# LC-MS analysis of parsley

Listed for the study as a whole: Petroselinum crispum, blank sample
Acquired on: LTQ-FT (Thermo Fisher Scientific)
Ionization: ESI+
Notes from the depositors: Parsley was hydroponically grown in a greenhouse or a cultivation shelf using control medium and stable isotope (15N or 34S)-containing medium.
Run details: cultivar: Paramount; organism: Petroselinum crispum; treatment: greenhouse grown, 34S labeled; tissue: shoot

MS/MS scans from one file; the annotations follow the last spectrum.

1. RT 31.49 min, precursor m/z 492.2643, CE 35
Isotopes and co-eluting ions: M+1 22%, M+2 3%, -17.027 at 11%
313.167 = 100 [C19H23NO3+•]
363.141 = 2
474.162 = 9
475.083 = 17
483.491 = 2
2. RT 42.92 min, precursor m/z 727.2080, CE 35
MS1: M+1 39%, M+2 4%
271.061 = 100 [C15H11O5+]
313.181 = 2
403.253 = 5
433.060 = 82 [C16H17O14+]
565.065 = 76 [C20H21O19+ loss of C12H18]
709.352 = 8
3. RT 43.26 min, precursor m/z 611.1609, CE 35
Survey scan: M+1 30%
317.081 = 100 [C20H13O4+]
449.254 = 2
479.153 = 29
497.242 = 3
4. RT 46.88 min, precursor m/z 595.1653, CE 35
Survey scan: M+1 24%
286.102 = 2
301.101 = 100 [C24H13+]
433.206 = 2
463.071 = 35 [C17H19O15+ loss of C10H12]
5. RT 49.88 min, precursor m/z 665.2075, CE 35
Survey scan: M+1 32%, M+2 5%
271.076 = 100 [C19H11O2+]
433.084 = 66 [C13H21O16+]
503.171 = 11 [C29H27O8+ loss of C2H10O8]
519.188 = 5 [C26H31O11+ loss of C5H6O5]
6. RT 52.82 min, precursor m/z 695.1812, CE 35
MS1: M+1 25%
299.128 = 7 [C18H19O4+]
315.159 = 100 [C19H23O4+]
447.216 = 3
477.185 = 3
519.185 = 3
563.101 = 47 [C25H23O15+ loss of C6H12O3]
609.109 = 5 [C26H25O17+ loss of C5H10O]
7. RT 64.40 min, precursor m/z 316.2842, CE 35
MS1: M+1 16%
233.222 = 2
245.292 = 4
262.322 = 5
263.311 = 3
280.313 = 65
298.275 = 100 [C18H36NO2+ loss of H2O]
8. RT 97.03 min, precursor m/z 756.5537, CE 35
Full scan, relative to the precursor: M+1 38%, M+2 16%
251.234 = 24
478.427 = 44 [C30H56NO3+]
490.031 = 26
496.381 = 56
500.359 = 100
558.370 = 46 [C30H55O7P+•]
559.350 = 33
615.532 = 34
643.408 = 36
644.482 = 23 [C39H67NO4P+ loss of C3H12O4]
663.356 = 34
720.552 = 70
737.686 = 22
738.820 = 22

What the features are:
1 (492.2643): Formula only (level 4): C29H34FN3O3, [M+H]+.
2 (727.2080): Best ion formula, uncertain: C32H39O19+. Estimated probability 0.65.
3 (611.1609): Composition C27H31O16+; not identified further.
4 (595.1653): Composition C27H31O15+; not identified further.
5 (665.2075): Formula only (level 4): C31H36O16, [M+H]+.
6 (695.1812): Ion C31H35O18+; neutral C31H34O18, RDBE 15; structure open.
7 (316.2842): Composition C18H38NO3+; not identified further. Estimated probability 0.93.
8 (756.5537): Fragments are those of a phosphatidylethanolamine. Mass fits PE 37:3, C42H78NO8P, as [M+H]+.
